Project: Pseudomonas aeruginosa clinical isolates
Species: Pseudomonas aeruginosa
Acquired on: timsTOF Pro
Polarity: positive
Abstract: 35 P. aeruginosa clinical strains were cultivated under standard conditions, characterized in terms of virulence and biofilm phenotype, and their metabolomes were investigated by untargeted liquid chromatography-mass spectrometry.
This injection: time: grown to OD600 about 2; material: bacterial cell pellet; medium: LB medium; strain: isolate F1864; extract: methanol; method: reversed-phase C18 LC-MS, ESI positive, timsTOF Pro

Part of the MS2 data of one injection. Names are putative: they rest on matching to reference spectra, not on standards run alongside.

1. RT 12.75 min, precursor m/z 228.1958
>30%	67.0540 [C5H7+] / 81.0690 / 83.0848 [C6H11+] / 95.0859 [C7H11+] / 109.1016 [C8H13+]
5-30%	57.0693 [C4H9+] / 65.0392 [C5H5+] / 69.0676 / 84.0873 / 88.0815 / 90.9748 / 93.0715 / 97.1023 [C7H13+] / 101.0605 [C5H9O2+] / 105.0715 / 111.0797 [C7H11O+] / 113.0588 / 117.0700 [C9H9+] / 123.1161 [C9H15+] / 128.1199 / 133.1017 [C10H13+] / 135.1164 [C10H15+] / 145.9297 / 149.0976 / 150.0566 / 151.1492 [C11H19+] / 165.0728 / 175.1480 [C13H19+]
Result: Ion formula C13H26NO2+; adduct and structure open. Estimated probability 1.00.

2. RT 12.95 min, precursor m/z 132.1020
>30%	86.0966 [C5H12N+]
5-30%	56.0497 [C3H6N+] / 57.0576 / 60.9858 / 62.9796 / 69.0696 [C5H9+] / 72.9911 / 80.9919 / 87.1000 / 88.0133 / 115.0860 / 118.9832
<5%	90.9861
Result: C6H14NO2+; most likely C6H13NO2 as [M+H]+. No structure assigned. Likely class: Carboxylic acids and derivatives. Estimated probability 0.94.
Chance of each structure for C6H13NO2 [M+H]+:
32% Leucine, CC(C)CC(N)C(=O)O
4% Isoleucine, CCC(C)C(N)C(=O)O
64% other

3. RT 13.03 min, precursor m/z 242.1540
>30%	184.0758 [C12H10NO+] / 242.1544 [C16H20NO+ precursor]
5-30%	159.0677 [C10H9NO+•] / 167.0733 [C12H9N+•] / 168.0799 / 183.0685 / 185.0831 [C12H11NO+•]
<5%	92.0509 / 105.0344 [C7H5O+] / 120.0452 [C7H6NO+] / 128.0636 / 129.0703 [C10H9+] / 130.0661 [C9H8N+] / 131.0700 / 145.0524 / 154.0657 [C11H8N+] / 155.0705 / 156.0807 [C11H10N+] / 158.0608 / 162.9763 / 166.0648 / 169.0843 / 170.0618 / 172.0753 [C11H10NO+] / 174.0864 / 186.0897 / 198.0906 / 199.0963
Result: The ion is best explained as C16H20NO+.

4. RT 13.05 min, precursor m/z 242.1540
>30%	184.0760 [C12H10NO+] / 242.1543 [C16H20NO+ precursor]
5-30%	159.0684 [C10H9NO+•] / 172.0770 / 185.0835 [C12H11NO+•]
<5%	78.0327 / 105.0356 / 127.0550 / 128.0629 / 129.0704 [C10H9+] / 130.0657 [C9H8N+] / 140.0514 / 145.0531 / 154.0650 / 155.0730 / 156.0807 [C11H10N+] / 158.0596 / 160.0742 / 166.0652 / 167.0726 [C12H9N+•] / 168.0813 [C12H10N+] / 169.0848 / 170.0601 [C11H8NO+] / 171.0634 / 173.0793 / 183.0681 / 186.0907 [C12H12NO+] / 198.0918
Result: Level 4: C16H20NO+.

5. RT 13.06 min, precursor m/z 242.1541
>30%	242.1542 [C16H20NO+ precursor]
5-30%	184.0758 [C12H10NO+] / 185.0830 [C12H11NO+•]
<5%	116.0504 / 117.0582 / 118.0671 / 120.0454 / 128.0499 / 129.0691 [C10H9+] / 130.0659 / 140.0530 / 144.0468 / 145.0517 / 154.0636 / 155.0731 / 156.0815 [C11H10N+] / 158.0591 / 159.0681 [C10H9NO+•] / 160.0736 / 166.0674 / 167.0727 [C12H9N+•] / 168.0814 [C12H10N+] / 169.0851 / 170.0614 / 172.0763 [C11H10NO+] / 173.0805 / 183.0680 / 186.0900
Result: Formula only (level 4): ion C16H20NO+; adduct uncertain.

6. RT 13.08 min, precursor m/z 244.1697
>30%	244.1698 [C16H22NO+ precursor]
5-30%	130.0654 [C9H8N+] / 159.0683 [C10H9NO+•] / 172.0763 [C11H10NO+]
<5%	68.0125 [C3H2NO+] / 92.0507 / 120.0448 [C7H6NO+] / 144.0453 [C9H6NO+] / 145.0532 / 158.0609 [C10H8NO+] / 160.0731 / 173.0794 / 185.0776
Result: Level 2: HHQ | C16H21NO | [M+H]+ | CCCCCCCc1cc(=O)c2ccccc2[nH]1. (Quinolines and derivatives)

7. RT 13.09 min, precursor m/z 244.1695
>30%	244.1698 [C16H22NO+ precursor]
5-30%	130.0654 [C9H8N+] / 159.0681 [C10H9NO+•] / 172.0757 [C11H10NO+]
<5%	68.0130 [C3H2NO+] / 120.0448 [C7H6NO+] / 131.0697 / 144.0449 [C9H6NO+] / 145.0509 / 146.0588 / 158.0603 [C10H8NO+] / 160.0713 / 173.0794
Result: C16H21NO, seen as [M+H]+; assigned to HHQ, CCCCCCCc1cc(=O)c2ccccc2[nH]1. Likely class: Quinolines and derivatives. Estimated probability 0.97.
Chance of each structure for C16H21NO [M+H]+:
97% HHQ, CCCCCCCc1cc(=O)c2ccccc2[nH]1
3% other

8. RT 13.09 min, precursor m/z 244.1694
>30%	244.1698 [C16H22NO+ precursor]
5-30%	130.0657 [C9H8N+] / 159.0680 [C10H9NO+•] / 172.0760 [C11H10NO+]
<5%	68.0121 / 92.0620 / 116.0502 / 120.0448 [C7H6NO+] / 131.0717 / 144.0445 [C9H6NO+] / 145.0529 / 146.0594 / 158.0604 [C10H8NO+] / 160.0721 / 173.0801
Result: C16H21NO, seen as [M+H]+; assigned to HHQ, CCCCCCCc1cc(=O)c2ccccc2[nH]1. Likely class: Quinolines and derivatives. Estimated probability 0.97.
Chance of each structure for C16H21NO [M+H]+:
97% HHQ, CCCCCCCc1cc(=O)c2ccccc2[nH]1
3% other

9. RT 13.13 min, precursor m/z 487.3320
>30%	244.1697 [C16H22NO+]
5-30%	159.0683 [C10H9NO+•] / 172.0768 [C11H10NO+] / 245.1731
<5%	130.0652 / 160.0732 / 173.0829
Result: Ion formula C32H43N2O2+; adduct and structure open. Likely class: Quinolines and derivatives. Estimated probability 0.99.

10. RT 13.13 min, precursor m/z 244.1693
>30%	159.0679 [C10H9NO+•] / 244.1699 [C16H22NO+ precursor]
5-30%	130.0653 [C9H8N+] / 172.0758 [C11H10NO+]
<5%	68.0125 [C3H2NO+] / 92.0492 / 92.0623 / 93.0575 / 105.0335 [C7H5O+] / 116.0498 [C8H6N+] / 117.0577 / 120.0446 [C7H6NO+] / 131.0709 / 144.0447 [C9H6NO+] / 145.0519 / 158.0602 [C10H8NO+] / 160.0720 / 173.0799 / 186.0914 [C12H12NO+]
Result: Neutral formula C16H21NO ([M+H]+); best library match HHQ, SMILES [nH]1c(CCCCCCC)cc(=O)c2ccccc12. Stereochemistry is not determined. Compound class: Organoheterocyclic compounds > Quinolines and derivatives.

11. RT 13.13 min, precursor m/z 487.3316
>30%	244.1697 [C16H22NO+]
5-30%	159.0683 [C10H9NO+•] / 160.0718 / 172.0755 [C11H10NO+] / 245.1727
<5%	130.0657 / 144.0452 / 146.0617 / 161.0786 / 173.0822
Result: Ion formula C32H43N2O2+; adduct and structure open. Likely class: Quinolines and derivatives. Estimated probability 0.99.

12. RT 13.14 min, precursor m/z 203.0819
>30%	185.0715 [C11H9N2O+] / 203.0815 [C11H11N2O2+ precursor]
5-30%	66.0331 / 77.0390 / 82.0279 [C4H4NO+] / 102.0936 / 103.0537 / 105.0453 / 129.0578 / 157.0791 / 160.0766 / 186.0756
<5%	78.0445 / 79.0546 / 84.9602 / 106.0650 / 130.0670 / 141.0510 / 155.0685 / 156.0672 / 156.9598 / 156.9748 / 160.0555 / 162.9752 / 168.0471 / 168.0675 / 174.0904 / 184.0625
Result: Tentative: Vasicinone (C11H10N2O2, [M+H]+), O=c1c2ccccc2nc2n1CCC2O, or a close isomer. Class: Organoheterocyclic compounds / Diazanaphthalenes.

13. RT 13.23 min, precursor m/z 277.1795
>30%	235.1697 [C15H23O2+] / 277.1798 [C17H25O3+ precursor]
5-30%	53.0372 / 56.9641 / 57.0694 [C4H9+] / 81.0694 [C6H9+] / 103.0541 [C8H7+] / 105.0698 [C8H9+] / 109.0638 / 121.0640 / 128.0654 / 129.0704 [C10H9+] / 135.1187 / 144.0928 / 147.0804 [C10H11O+] / 159.0804 [C11H11O+] / 159.1185 / 169.1013 / 177.0954 / 177.1280 [C12H17O+] / 179.1064 [C11H15O2+] / 179.1194 / 180.1072 / 195.9105 / 217.1578 / 221.1165 [C13H17O3+] / 233.0504 / 236.1738
Result: Ion formula C17H25O3+; adduct and structure open. Estimated probability 0.97.

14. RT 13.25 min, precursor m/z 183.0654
>30%	123.0446 [C7H7O2+]
5-30%	56.9486 / 67.0529 / 73.9393 / 74.9306 / 81.0694 [C6H9+] / 91.0539 [C7H7+] / 107.0497 [C7H7O+] / 107.0596 / 109.0640 / 115.0554 / 120.0632 / 122.9512 / 137.0603 [C8H9O2+] / 141.9601 / 150.9526 / 166.0585
<5%	96.9375 / 109.9625 / 110.0737 / 111.0445 [C6H7O2+]
Result: C9H11O4+; most likely C9H10O4 as [M+H]+. No structure assigned. Estimated probability 0.94.
Chance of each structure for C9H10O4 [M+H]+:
14% 3,5-Dihydroxyphenylpropionoic acid, O=C(O)CCc1cc(O)cc(O)c1
5% Dihydrocaffeic acid, O=C(O)CCc1ccc(O)c(O)c1
81% other

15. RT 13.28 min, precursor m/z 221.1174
>30%	161.0960 [C11H13O+]
5-30%	65.0378 [C5H5+] / 69.0345 [C4H5O+] / 77.0401 / 105.0394 / 105.0680 / 107.0499 [C7H7O+] / 115.0534 / 116.0481 / 118.0383 / 118.0754 / 121.0667 / 135.1172 [C10H15+] / 137.0589 / 143.0851 [C11H11+] / 146.0717 / 151.0766 [C9H11O2+] / 155.0591 / 158.0649 / 162.1015 / 163.0529 / 179.1070 [C11H15O2+] / 204.0825 / 221.1144
<5%	79.0528 / 116.0593 / 147.0804 [C10H11O+] / 151.0534
Result: Ion formula C13H17O3+; adduct and structure open. Estimated probability 1.00.

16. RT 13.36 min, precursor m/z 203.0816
>30%	185.0713 [C11H9N2O+] / 203.0814 [C11H11N2O2+ precursor]
5-30%	77.0386 [C6H5+] / 158.0587 / 161.0964 / 186.0746
<5%	65.0380 / 75.0215 / 84.9605 / 92.0252 / 100.9910 / 101.0383 / 102.0445 / 103.0598 / 105.0364 / 105.0458 / 115.0540 / 116.0474 / 128.0489 [C9H6N+] / 130.0416 / 130.0648 [C9H8N+] / 144.0010 / 146.0597 / 149.0968 / 159.9994 / 162.9732 / 175.0507 / 185.0452
Result: [M+H]+ of C11H10N2O2. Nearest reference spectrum Vasicinone, O=c1c2ccccc2nc2n1CCC2O; the fit is partial, so an isomer is as likely. Class: Organoheterocyclic compounds > Diazanaphthalenes.

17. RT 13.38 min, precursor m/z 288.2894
>30%	106.0860 [C4H12NO2+] / 288.2916 [C17H38NO2+ precursor]
5-30%	57.0691 [C4H9+] / 70.0646 [C4H8N+] / 71.0851 [C5H11+] / 88.0759 [C4H10NO+] / 90.9807 / 91.0586 / 110.0705 / 113.1316 / 147.0639 / 148.9992 / 206.8849 / 216.0832
<5%	146.0585 / 179.0396
Result: Ion formula C17H38NO2+; adduct and structure open. Estimated probability 0.95.
Chance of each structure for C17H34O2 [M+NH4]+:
30% Methyl hexadecanoate, CCCCCCCCCCCCCCCC(=O)OC
10% FA 17:0, CCCCCCCCCCCCCCCCC(=O)O
60% other

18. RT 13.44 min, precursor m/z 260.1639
>30%	260.1646 [C16H22NO2+ precursor]
5-30%	68.0135 [C3H2NO+] / 83.0848 [C6H11+] / 85.0643 [C5H9O+] / 91.0526 / 104.0506 [C7H6N+] / 107.0483 / 118.0666 / 130.0292 / 130.0502 / 130.0668 / 136.0757 [C8H10NO+] / 136.9198 / 144.0448 [C9H6NO+] / 146.9217 / 150.0918 [C9H12NO+] / 158.0596 [C10H8NO+] / 159.0681 [C10H9NO+•] / 159.1169 [C12H15+] / 161.0121 / 162.0543 [C9H8NO2+] / 173.0842 [C11H11NO+•] / 187.0938 / 188.0699 / 199.9249 / 204.9019 / 207.1622 [C13H21NO+•] / 250.1929
Result: Ion formula C16H22NO2+; adduct and structure open. Estimated probability 0.94.

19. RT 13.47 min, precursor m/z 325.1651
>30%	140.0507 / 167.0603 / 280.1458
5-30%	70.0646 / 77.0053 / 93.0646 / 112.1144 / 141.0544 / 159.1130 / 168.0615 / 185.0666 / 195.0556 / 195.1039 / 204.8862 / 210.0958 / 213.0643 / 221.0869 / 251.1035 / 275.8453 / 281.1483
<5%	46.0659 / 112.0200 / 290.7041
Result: No confident match or formula.

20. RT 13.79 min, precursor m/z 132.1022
>30%	86.0958 [C5H12N+]
5-30%	56.0476 / 69.0694 [C5H9+] / 87.1007 / 88.0180
<5%	62.9284
Result: C6H14NO2+; most likely C6H13NO2 as [M+H]+. No structure assigned. Likely class: Carboxylic acids and derivatives. Estimated probability 0.96.
Chance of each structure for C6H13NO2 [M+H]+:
32% Leucine, CC(C)CC(N)C(=O)O
4% Isoleucine, CCC(C)C(N)C(=O)O
64% other

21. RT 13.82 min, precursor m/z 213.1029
>30%	170.0838 [C11H10N2+•] / 171.0874
5-30%	57.0432 / 64.0186 [C4H2N+] / 68.0511 / 70.0649 [C4H8N+] / 72.0462 / 89.0384 [C7H5+] / 91.0415 / 93.0568 / 98.0175 / 98.0618 / 103.0424 / 115.0575 / 118.0654 [C8H8N+] / 125.0713 [C6H9N2O+] / 140.0507 [C10H6N+] / 141.0450 [C9H5N2+] / 141.0575 / 144.0669 / 156.0674 / 169.0791 / 198.0795 [C12H10N2O+•] / 199.0816
<5%	102.0350 [C7H4N+] / 114.0485 / 120.0846 / 154.0731
Result: C13H13N2O+; most likely C13H12N2O as [M+H]+. No structure assigned. Estimated probability 0.94.
Chance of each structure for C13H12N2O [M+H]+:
25% Harmine, COc1ccc2c(c1)[nH]c1c(C)nccc12
13% 7-methoxy-1-methyl-2H-pyrido[3,4-b]indole, COc1ccc2c3cc[nH]c(C)c-3nc2c1
9% 6-Methoxyharman, COc1ccc2[nH]c3c(C)nccc3c2c1
3% COc1ccc2nc3c(C)[nH]ccc-3c2c1 (in silico)
50% other

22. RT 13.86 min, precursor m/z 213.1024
>30%	169.0756 [C11H9N2+] / 170.0837 [C11H10N2+•] / 213.1027 [C13H13N2O+ precursor]
5-30%	72.0805 / 76.9275 / 78.0136 / 84.9588 / 86.0155 / 98.0600 [C5H8NO+] / 99.9840 / 143.0603 [C9H7N2+] / 144.0687 [C9H8N2+•] / 154.0650 [C11H8N+] / 154.9396 / 171.0846 / 198.0806
Result: C13H13N2O+; most likely C13H12N2O as [M+H]+. No structure assigned. Estimated probability 0.91.
Chance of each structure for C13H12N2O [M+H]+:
43% Harmine, COc1ccc2c(c1)[nH]c1c(C)nccc12
13% 6-Methoxyharman, COc1ccc2[nH]c3c(C)nccc3c2c1
3% 7-methoxy-1-methyl-2H-pyrido[3,4-b]indole, COc1ccc2c3cc[nH]c(C)c-3nc2c1
41% other
